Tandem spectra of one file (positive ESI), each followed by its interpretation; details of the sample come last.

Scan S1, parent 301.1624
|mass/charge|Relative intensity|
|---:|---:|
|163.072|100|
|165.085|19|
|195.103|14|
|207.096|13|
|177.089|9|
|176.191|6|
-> Ion C11H21N6O4+, likely [M+H]+ of C11H20N6O4; structure open. It comes off at 2.1 min.
Ranked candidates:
COCNc1nc(N(CO)COC)nc(N(CO)COC)n1 as [M+H-H2O]+ 0.18
COCNc1nc(NC(C)=O)nc(N(COC)COC)n1 as [M+H]+ 0.07
COCN(CO)c1nc(NCO)nc(N(COC)COC)n1 as [M+H-H2O]+ 0.06
COCNc1nc(N(C)COC)nc(N(C=O)COC)n1 as [M+H]+ 0.04
none of these 0.65

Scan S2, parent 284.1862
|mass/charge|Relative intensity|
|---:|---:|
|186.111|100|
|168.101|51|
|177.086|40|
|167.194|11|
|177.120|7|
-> The ion is C15H26NO4+. It comes off at 2.4 min.

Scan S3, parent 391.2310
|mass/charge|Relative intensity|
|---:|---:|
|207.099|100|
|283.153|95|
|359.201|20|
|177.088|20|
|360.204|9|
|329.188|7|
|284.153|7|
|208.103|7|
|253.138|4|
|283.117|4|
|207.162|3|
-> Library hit: Hexa(methoxymethyl)melamine; C15H30N6O6; [M+H]+; COCN(COC)c1nc(N(COC)COC)nc(N(COC)COC)n1. Regioisomers cannot be ruled out by MS2. Compound class: Organic nitrogen compounds / Organonitrogen compounds. It comes off at 2.7 min.

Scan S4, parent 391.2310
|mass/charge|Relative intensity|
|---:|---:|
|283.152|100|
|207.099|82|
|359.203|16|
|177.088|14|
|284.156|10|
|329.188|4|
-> [M+H]+ of Hexa(methoxymethyl)melamine (C15H30N6O6); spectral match. COCN(COC)c1nc(N(COC)COC)nc(N(COC)COC)n1. It comes off at 2.8 min.

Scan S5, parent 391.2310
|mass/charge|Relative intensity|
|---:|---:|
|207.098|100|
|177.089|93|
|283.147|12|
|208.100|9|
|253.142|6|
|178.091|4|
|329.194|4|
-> [M+H]+, C15H30N6O6, COCN(COC)c1nc(N(COC)COC)nc(N(COC)COC)n1, Hexa(methoxymethyl)melamine [level 2]. It comes off at 2.8 min.

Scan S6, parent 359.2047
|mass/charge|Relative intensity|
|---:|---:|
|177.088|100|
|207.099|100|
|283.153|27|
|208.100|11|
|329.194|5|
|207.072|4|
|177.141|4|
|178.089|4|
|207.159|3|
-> The ion is C14H27N6O5+. Class: Organonitrogen compounds. It comes off at 2.8 min.
Ranked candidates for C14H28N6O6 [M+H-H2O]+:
COCN(CO)c1nc(N(COC)COC)nc(N(COC)COC)n1 0.30
none of these 0.70

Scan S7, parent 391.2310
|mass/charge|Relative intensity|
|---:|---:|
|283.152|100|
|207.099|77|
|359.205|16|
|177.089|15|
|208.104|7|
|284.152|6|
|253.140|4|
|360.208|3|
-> [M+H]+ of Hexa(methoxymethyl)melamine (C15H30N6O6); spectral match. C(OC)N(COC)c1nc(N(COC)COC)nc(N(COC)COC)n1 Regioisomers cannot be ruled out by MS2. It comes off at 2.8 min.

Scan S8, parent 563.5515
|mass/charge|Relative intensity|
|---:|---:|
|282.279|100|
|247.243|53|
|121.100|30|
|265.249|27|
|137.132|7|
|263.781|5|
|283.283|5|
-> The ion is C36H71N2O2+. Class: Fatty Acyls. It comes off at 5.2 min.

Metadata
Organism: Salinispora arenicola
Instrument: 6520 Quadrupole Time-of-Flight LC/MS
Time: day 12
Setting: isolation site: Sea of Cortez
Extract: ethyl acetate
Medium: A1 medium
Strain: CNH_643
Data set: Salinispora chemotyping project
Repository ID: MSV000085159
